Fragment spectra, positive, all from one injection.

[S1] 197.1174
179.1070 <100%> C11H15O2+ (loss of H2O)
197.1175 <75%> C11H17O3+ precursor
135.1170 <54%> C10H15+ (loss of CH2O3)
133.1014 <53%> C10H13+ (loss of CH2O2 + H2O)
107.0857 <51%> C8H11+ (loss of C3H6O3)
161.0964 <33%> C11H13O+ (loss of 2 H2O)
105.0701 <17%> C8H9+ (loss of C3H8O3)
93.0700 <16%> C7H9+
91.0543 <9%> C7H7+
119.0857 <6%> C9H11+ (loss of C2H6O3)
151.1121 <6%> C10H15O+ (loss of CH2O2)
95.0493 <5%> C6H7O+
121.0650 <5%> C8H9O+ (loss of C3H8O2)
137.0963 <5%> C9H13O+ (loss of C2H4O2)
109.1013 <5%> C8H13+ (loss of C3H4O3)
109.0649 <5%> C7H9O+ (loss of C4H8O2)
81.0702 <3%> C6H9+
123.1171 <3%> C9H15+ (loss of C2H2O3)
79.0545 <3%> C6H7+
137.0602 <3%> C8H9O2+ (loss of C3H8O)
123.0441 <3%> C7H7O2+ (loss of C4H10O)
95.0855 <2%> C7H11+
Call: Neutral formula C11H16O3 ([M+H]+); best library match Loliolide, SMILES C1(C)(C)CC(O)CC2(C)OC(=O)C=C12. tR 9.1 min.

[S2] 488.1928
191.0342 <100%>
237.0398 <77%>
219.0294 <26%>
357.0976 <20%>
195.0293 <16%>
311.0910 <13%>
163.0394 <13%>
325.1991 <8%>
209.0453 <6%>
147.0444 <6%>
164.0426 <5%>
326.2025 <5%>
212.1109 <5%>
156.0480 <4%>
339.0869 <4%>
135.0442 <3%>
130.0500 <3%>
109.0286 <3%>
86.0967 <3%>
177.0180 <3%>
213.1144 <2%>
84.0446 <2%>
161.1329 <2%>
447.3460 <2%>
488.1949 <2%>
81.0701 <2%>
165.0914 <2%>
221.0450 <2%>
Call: No confident match or formula. tR 9.1 min.

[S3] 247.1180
85.0650 <100%> C5H9O+
85.0287 <43%> C4H5O2+
81.0338 <42%> C5H5O+
127.0392 <37%> C6H7O3+
109.0287 <29%> C6H5O2+
97.0286 <23%> C5H5O2+
229.1066 <19%> C11H17O5+ (loss of H2O)
103.0756 <12%> C5H11O2+
99.0442 <7%> C5H7O2+
120.0811 <6%>
119.0859 <6%> C9H11+
93.0699 <5%> C7H9+
91.0544 <5%> C7H7+
81.0702 <5%> C6H9+
145.1017 <5%>
133.1019 <4%> C10H13+
105.0699 <4%> C8H9+
131.0859 <4%> C10H11+
145.0499 <4%> C6H9O4+
201.1275 <4%>
95.0859 <4%>
147.0446 <4%>
149.0965 <4%>
159.1172 <3%>
135.0807 <3%>
187.1124 <3%>
163.0395 <3%>
109.0651 <3%>
Call: The ion is C11H19O6+. Estimated probability 1.00. tR 9.1 min.

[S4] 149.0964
149.0964 <100%> C10H13O+ precursor
121.1013 <29%> C9H13+ (loss of CO)
91.0544 <20%> C7H7+ (loss of C3H6O)
131.0858 <17%> C10H11+ (loss of H2O)
105.0700 <17%> C8H9+ (loss of C2H4O)
93.0700 <16%> C7H9+ (loss of C3H4O)
121.0650 <13%> C8H9O+ (loss of C2H4)
116.0622 <8%> C9H8+•
79.0545 <7%> C6H7+ (loss of C4H6O)
123.0806 <5%> C8H11O+ (loss of C2H2)
107.0857 <4%> C8H11+ (loss of C2H2O)
129.0701 <4%>
109.0649 <3%> C7H9O+ (loss of C3H4)
103.0544 <3%> C8H7+ (loss of C2H6O)
115.0543 <3%> C9H7+ (loss of CH6O)
89.0388 <3%> C7H5+ (loss of C3H8O)
119.0857 <3%> C9H11+ (loss of CH2O)
95.0492 <3%> C6H7O+ (loss of C4H6)
117.0338 <2%>
147.0806 <2%>
134.0731 <2%>
107.0494 <1%> C7H7O+ (loss of C3H6)
81.0702 <1%>
131.0488 <1%>
106.0781 <1%>
133.0760 <1%>
134.0363 <1%>
121.0285 <1%>
Call: The ion is C10H13O+. Estimated probability 1.00. tR 9.1 min.

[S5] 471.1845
471.1851 <100%> C20H32NaO11+ precursor
427.1948 <82%> C19H32NaO9+ (loss of CO2)
333.0796 <70%> C11H18NaO10+
385.1843 <47%> C17H30NaO8+ (loss of C3H2O3)
335.0953 <39%> C11H20NaO10+
223.1310 <20%> C11H20NaO3+
251.1250 <3%>
273.0954 <3%>
163.0395 <3%>
127.1120 <3%>
147.0442 <3%>
102.0917 <2%>
109.1011 <2%>
201.0378 <2%>
409.1854 <2%>
275.0739 <2%>
367.1734 <2%>
205.1217 <2%>
95.0857 <2%>
81.0702 <2%>
315.1057 <2%>
Call: C20H32NaO11+; most likely C20H32O11 as [M+Na]+. No structure assigned. Estimated probability 0.95. tR 9.1 min.

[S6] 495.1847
495.1844 <100%> C22H32NaO11+ precursor
451.1951 <34%> C21H32NaO9+ (loss of CO2)
409.1842 <9%> C19H30NaO8+ (loss of C3H2O3)
247.1308 <6%> C13H20NaO3+
289.0532 <5%> C9H14NaO9+
271.0421 <4%> C9H12NaO8+
245.0634 <3%> C8H14NaO7+
333.2039 <2%> C18H30NaO4+
147.0442 <2%> C9H7O2+
315.1931 <2%> C18H28NaO3+
433.1841 <2%> C21H30NaO8+ (loss of CH2O3)
227.0539 <2%> C8H12NaO6+
81.0703 <2%> C6H9+
163.0392 <1%> C9H7O3+
229.1212 <1%>
333.1483 <1%>
391.1728 <1%>
95.0856 <1%>
93.0700 <1%>
167.0318 <1%>
109.1014 <1%>
107.0859 <1%>
79.0547 <1%>
Call: C22H32NaO11+; most likely C22H32O11 as [M+Na]+. No structure assigned. Estimated probability 0.91. tR 9.2 min.

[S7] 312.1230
177.0549 <100%> C10H9O3+
145.0287 <53%> C9H5O2+
117.0337 <12%> C8H5O+
149.0600 <5%> C9H9O2+
180.1468 <4%>
181.1497 <4%>
145.0652 <3%>
89.0387 <3%>
163.0389 <2%>
72.0811 <2%>
312.1231 <2%> C18H18NO4+ precursor
Call: The ion is C18H18NO4+. Estimated probability 1.00. tR 9.1 min.

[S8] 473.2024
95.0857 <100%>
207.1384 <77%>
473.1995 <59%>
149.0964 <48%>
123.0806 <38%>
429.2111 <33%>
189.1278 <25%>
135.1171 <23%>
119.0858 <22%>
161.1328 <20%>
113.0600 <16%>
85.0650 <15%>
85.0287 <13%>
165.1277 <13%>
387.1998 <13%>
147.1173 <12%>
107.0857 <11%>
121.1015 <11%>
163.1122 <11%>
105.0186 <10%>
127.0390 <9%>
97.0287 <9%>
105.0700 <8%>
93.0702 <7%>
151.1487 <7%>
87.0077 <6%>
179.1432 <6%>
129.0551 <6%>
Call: Not annotated. tR 9.1 min.

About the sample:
Organism listed for the study: Solanum lycopersicum
Mass spectrometer: Q Exactive
Study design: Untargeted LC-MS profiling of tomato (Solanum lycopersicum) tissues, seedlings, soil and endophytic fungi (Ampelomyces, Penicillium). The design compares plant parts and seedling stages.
Run details: method: Scherzo column, positive ESI, Q Exactive; extract: methanol-water (1:1)
Study: Tomato Endophyte Positive Mode
